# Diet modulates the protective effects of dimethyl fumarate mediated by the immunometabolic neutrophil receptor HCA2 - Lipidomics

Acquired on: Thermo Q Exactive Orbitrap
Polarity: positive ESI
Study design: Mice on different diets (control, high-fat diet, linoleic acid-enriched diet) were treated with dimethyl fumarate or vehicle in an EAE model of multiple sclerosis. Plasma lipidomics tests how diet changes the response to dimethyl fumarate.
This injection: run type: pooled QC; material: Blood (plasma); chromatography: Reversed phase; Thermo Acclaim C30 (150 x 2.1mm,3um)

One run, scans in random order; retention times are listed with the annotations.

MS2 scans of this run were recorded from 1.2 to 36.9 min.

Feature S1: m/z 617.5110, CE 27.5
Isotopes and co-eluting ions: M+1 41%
above 50% of base peak: [617.513 [C37H70NaO5+ precursor]]
5-20%: [57.070 [C4H9+], 71.086 [C5H11+]]
below 5%: [52.064, 57.034 [C3H5O+], 85.102 [C6H13+], 86.962, 91.951, 313.275 [C19H37O3+], 339.292 [C21H39O3+], 361.270 [C21H38NaO3+], 431.418, 522.083]
ID: Ion C37H70NaO5+, likely [M+Na]+ of C37H70O5; structure open. Likely class: Glycerolipids. Eluted at 14.63 min.

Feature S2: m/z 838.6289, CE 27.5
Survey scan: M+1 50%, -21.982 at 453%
above 50% of base peak: [146.982 [C2H5NaO4P+]]
20-50%: [86.097 [C5H12N+], 655.564]
5-20%: [184.074, 633.584, 779.558 [C43H81NaO8P+ loss of C3H9N]]
below 5%: [95.086 [C7H11+]]
ID: Composition C46H90NNaO8P+; not identified further. Another ion of the same compound would help confirm this. Eluted at 15.17 min.

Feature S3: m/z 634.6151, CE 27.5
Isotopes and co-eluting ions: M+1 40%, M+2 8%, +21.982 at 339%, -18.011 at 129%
above 50% of base peak: [91.953, 264.270 [C18H34N+]]
20-50%: [74.874, 161.025, 169.966, 216.070, 224.175, 252.271 [C17H34N+], 282.279 [C18H36NO+]]
ID: Fragments are those of a ceramide. Mass fits Cer 18:1;O2/23:1, C41H79NO3, as [M+H]+. Double-bond positions are not determined. Eluted at 15.85 min.

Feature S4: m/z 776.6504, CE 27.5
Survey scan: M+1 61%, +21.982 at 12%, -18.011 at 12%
above 50% of base peak: [184.074 [C5H15NO4P+]]
below 5%: [91.951]
ID: [M+H]+ of PC O-36:0, C44H90NO7P. Eluted at 16.28 min.

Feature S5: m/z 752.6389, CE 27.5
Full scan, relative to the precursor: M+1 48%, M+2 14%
above 50% of base peak: [250.253 [C17H32N+], 264.269 [C18H34N+]]
20-50%: [164.009]
5-20%: [81.070 [C6H9+], 91.953, 120.966, 252.270 [C17H34N+], 268.265 [C17H34NO+], 282.279 [C18H36NO+], 617.607]
below 5%: [67.055 [C5H7+], 132.055, 150.957, 163.997, 229.098, 238.255 [C16H32N+], 404.897, 423.851]
ID: [M+H-H2O]+ of HexCer 39:1;O2, C45H87NO8. Eluted at 14.52 min.

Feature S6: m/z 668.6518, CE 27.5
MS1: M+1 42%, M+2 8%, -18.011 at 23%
above 50% of base peak: [60.045 [C2H6NO+], 264.269 [C18H34N+], 282.280 [C18H36NO+], 300.290 [C18H38NO2+], 650.647 [C42H84NO3+ loss of H2O]]
20-50%: [91.951, 318.301 [C18H40NO3+], 368.390 [C24H50NO+]]
5-20%: [57.070 [C4H9+], 71.086 [C5H11+], 81.070 [C6H9+], 95.086 [C7H11+], 97.101 [C7H13+], 109.102 [C8H13+], 252.268 [C17H34N+], 265.253 [C18H33O+], 632.637 [C42H82NO2+ loss of 2 H2O], 650.542]
ID: Ion C42H86NO4+, likely [M+H]+ of C42H85NO4; structure open. Eluted at 16.27 min.

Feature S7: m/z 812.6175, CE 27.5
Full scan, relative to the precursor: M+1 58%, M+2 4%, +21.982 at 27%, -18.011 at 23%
above 50% of base peak: [184.074 [C5H15NO4P+]]
5-20%: [86.097 [C5H12N+], 91.952, 146.982, 629.602 [C39H82O3P+], 632.631]
ID: Ion C46H87NO8P+, likely [M+H]+ of C46H86NO8P; structure open. Likely class: Glycerophospholipids. Eluted at 15.77 min.

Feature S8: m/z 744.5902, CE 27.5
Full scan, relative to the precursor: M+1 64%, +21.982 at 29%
above 50% of base peak: [57.070 [C4H9+], 71.086 [C5H11+], 85.101 [C6H13+], 91.949, 184.074 [C5H15NO4P+]]
20-50%: [57.034 [C3H5O+], 91.955, 104.033, 284.219, 338.823, 419.726, 452.168, 478.212]
ID: Level 3: PC O-34:2 | C42H82NO7P | [M+H]+. Only the total of carbons and double bonds is known. Eluted at 14.43 min.

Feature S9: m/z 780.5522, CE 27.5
above 50% of base peak: [361.275 [C23H37O3+]]
20-50%: [67.055 [C5H7+], 81.070 [C6H9+], 91.055 [C7H7+], 93.070 [C7H9+], 95.086 [C7H11+], 119.086 [C9H11+], 203.180 [C15H23+], 322.348 [C22H44N+], 420.325]
5-20%: [69.070 [C5H9+], 79.054 [C6H7+], 105.070 [C8H9+], 107.086 [C8H11+], 121.102 [C9H13+], 129.055 [C6H9O3+], 131.086 [C10H11+], 133.102 [C10H13+]]
ID: Composition C44H79NO8P+; not identified further. Eluted at 14.85 min.

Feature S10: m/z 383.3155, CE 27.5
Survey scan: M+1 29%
above 50% of base peak: [57.070 [C4H9+]]
20-50%: [71.086 [C5H11+], 95.086 [C7H11+], 109.102 [C8H13+], 127.112 [C8H15O+]]
5-20%: [67.055 [C5H7+], 81.070 [C6H9+], 81.947, 83.086 [C6H11+], 85.102 [C6H13+], 91.950, 165.164 [C12H21+], 183.175 [C12H23O+], 275.781, 342.831]
ID: Tentative composition C23H43O4+. Eluted at 16.64 min.

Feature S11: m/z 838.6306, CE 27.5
above 50% of base peak: [146.982 [C2H5NaO4P+], 655.627]
20-50%: [86.097 [C5H12N+], 184.074, 654.617, 779.613]
5-20%: [91.950, 222.014 [C4H10NNaO6P+], 633.578]
below 5%: [281.690, 360.270, 517.532, 549.067]
ID: [M+Na]+ of PC 38:1, C46H90NO8P. Another ion of the same compound would help confirm this. Eluted at 15.57 min.

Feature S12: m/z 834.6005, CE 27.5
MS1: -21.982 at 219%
above 50% of base peak: [184.074 [C5H15NO4P+]]
20-50%: [91.951]
5-20%: [75.915, 86.097 [C5H12N+], 140.964, 146.983, 225.995, 240.826, 269.264, 311.705, 368.410, 468.344, 652.597, 776.588]
ID: Composition C48H85NO8P+; not identified further. Likely class: Glycerophospholipids. Eluted at 14.79 min.

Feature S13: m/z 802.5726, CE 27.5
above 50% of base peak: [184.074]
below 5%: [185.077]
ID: Composition C45H82NNaO7P+; not identified further. Likely class: Glycerophospholipids. Another ion of the same compound would help confirm this. Eluted at 14.84 min.

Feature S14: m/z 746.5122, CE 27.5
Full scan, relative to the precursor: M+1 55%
above 50% of base peak: [91.949, 184.074 [C5H15NO4P+]]
20-50%: [91.956, 107.967, 508.055, 564.360, 661.540]
5-20%: [64.974, 82.927, 104.107 [C5H14NO+], 172.936, 192.019, 233.898, 262.298, 275.821, 395.952, 503.075, 531.711]
ID: The ion is best explained as C43H73NO7P+. Eluted at 16.46 min.

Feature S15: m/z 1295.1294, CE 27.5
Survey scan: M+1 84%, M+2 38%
above 50% of base peak: [439.379 [C27H51O4+]]
5-20%: [95.086 [C7H11+], 109.102 [C8H13+], 183.175 [C12H23O+], 411.348 [C25H47O4+], 467.412 [C29H55O4+]]
ID: Tentative composition C78H152NO12+. Eluted at 16.41 min.

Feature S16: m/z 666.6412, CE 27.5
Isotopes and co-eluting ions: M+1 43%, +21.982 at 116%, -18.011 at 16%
above 50% of base peak: [60.045 [C2H6NO+], 264.270 [C18H34N+], 282.280 [C18H36NO+], 300.290 [C18H38NO2+], 648.631 [C42H82NO3+ loss of H2O]]
20-50%: [318.301 [C18H40NO3+], 630.620 [C42H80NO2+ loss of 2 H2O]]
5-20%: [57.070 [C4H9+], 81.070 [C6H9+], 83.086 [C6H11+], 91.951, 95.086 [C7H11+], 97.102 [C7H13+], 109.101 [C8H13+], 252.269 [C17H34N+], 265.253 [C18H33O+], 349.346 [C24H45O+]]
ID: Ion C42H84NO4+, likely [M+H]+ of C42H83NO4; structure open. Eluted at 15.76 min.

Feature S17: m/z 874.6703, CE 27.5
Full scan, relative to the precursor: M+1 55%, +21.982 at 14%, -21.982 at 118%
above 50% of base peak: [184.074 [C5H15NO4P+]]
5-20%: [86.097 [C5H12N+], 91.953]
below 5%: [146.982]
ID: [M+H]+ of PC O-44:7, C52H92NO7P. Eluted at 15.91 min.

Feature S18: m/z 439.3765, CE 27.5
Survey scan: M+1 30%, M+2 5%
above 50% of base peak: [57.070 [C4H9+], 71.086 [C5H11+], 85.101 [C6H13+], 95.086 [C7H11+], 109.102 [C8H13+], 183.175 [C12H23O+], 439.380 [C27H51O4+ precursor]]
20-50%: [67.055 [C5H7+], 81.070 [C6H9+], 83.086 [C6H11+]]
5-20%: [55.055 [C4H7+], 69.070 [C5H9+], 97.102 [C7H13+], 123.117 [C9H15+], 165.164 [C12H21+]]
below 5%: [99.117 [C7H15+]]
ID: Composition C27H51O4+; not identified further. Possibly formed in the source. Eluted at 16.36 min.

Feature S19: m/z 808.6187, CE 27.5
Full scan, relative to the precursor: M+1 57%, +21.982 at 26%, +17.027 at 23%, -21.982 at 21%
above 50% of base peak: [184.074 [C5H15NO4P+], 361.275 [C23H37O3+]]
20-50%: [67.055 [C5H7+], 81.070 [C6H9+], 91.055 [C7H7+], 91.949, 93.070 [C7H9+], 95.086 [C7H11+], 119.086 [C9H11+], 121.102 [C9H13+], 203.180 [C15H23+], 350.379 [C24H48N+], 448.357 [C24H51NO4P+]]
5-20%: [107.086 [C8H11+], 129.055 [C6H9O3+], 131.086 [C10H11+], 133.101 [C10H13+], 146.982]
ID: [M+H]+ of PE O-42:5, C47H86NO7P. Eluted at 16.45 min.

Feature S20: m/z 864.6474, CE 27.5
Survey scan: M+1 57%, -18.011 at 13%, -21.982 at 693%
above 50% of base peak: [91.951, 146.982 [C2H5NaO4P+], 184.074]
20-50%: [86.097 [C5H12N+], 659.594, 681.584]
5-20%: [112.095, 140.130, 194.097 [C14H12N+], 199.819, 233.256, 257.120 [C16H17O3+], 273.263, 492.655, 771.769]
ID: Composition C48H92NNaO8P+; not identified further. Another ion of the same compound would help confirm this. Eluted at 15.69 min.

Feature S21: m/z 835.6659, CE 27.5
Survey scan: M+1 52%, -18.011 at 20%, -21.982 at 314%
above 50% of base peak: [184.074, 652.603]
20-50%: [86.097 [C5H12N+], 146.982, 776.595 [C44H84NNaO6P+ loss of C3H9N]]
5-20%: [91.952, 185.078]
below 5%: [612.603 [C40H79NNaO+], 761.411, 793.837, 824.905]
ID: Ion C47H93N2NaO6P+, likely [M+Na]+ of C47H93N2O6P; structure open. Eluted at 16.02 min.

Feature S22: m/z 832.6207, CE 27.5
above 50% of base peak: [184.074 [C5H15NO4P+]]
20-50%: [91.949, 385.274, 448.356]
5-20%: [81.070 [C6H9+], 86.097 [C5H12N+], 91.054 [C7H7+], 91.955, 95.086 [C7H11+], 105.070 [C8H9+], 146.982, 148.066, 185.078, 196.203, 226.043, 239.096, 350.381 [C24H48N+], 649.522]
ID: Composition C49H87NO7P+; not identified further. Eluted at 16.07 min.

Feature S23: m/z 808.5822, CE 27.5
above 50% of base peak: [184.074 [C5H15NO4P+]]
20-50%: [97.102 [C7H13+], 146.982]
5-20%: [57.034 [C3H5O+], 57.070 [C4H9+], 69.070 [C5H9+], 71.086 [C5H11+], 81.070 [C6H9+], 83.086 [C6H11+], 85.101 [C6H13+], 86.097 [C5H12N+], 91.952, 95.086 [C7H11+], 111.117 [C8H15+], 264.268 [C18H34N+], 625.517]
below 5%: [109.102 [C8H13+], 605.430]
ID: [M+H]+ of PC 38:5, C46H82NO8P. Eluted at 14.89 min.

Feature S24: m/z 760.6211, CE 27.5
above 50% of base peak: [184.074 [C5H15NO4P+]]
5-20%: [57.070 [C4H9+], 71.086 [C5H11+], 85.101 [C6H13+], 91.953]
below 5%: [57.034 [C3H5O+], 104.107 [C5H14NO+]]
ID: [M+H]+ of PE O-38:1, C43H86NO7P. Eluted at 16.73 min.

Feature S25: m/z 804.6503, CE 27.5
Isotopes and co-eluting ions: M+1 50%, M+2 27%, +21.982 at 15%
above 50% of base peak: [184.074 [C5H15NO4P+]]
5-20%: [86.097 [C5H12N+], 91.951, 185.077]
ID: [M+H]+ of PC 37:0, C45H90NO8P (rule-based lipid annotation). Only the total of carbons and double bonds is known. Eluted at 15.87 min.
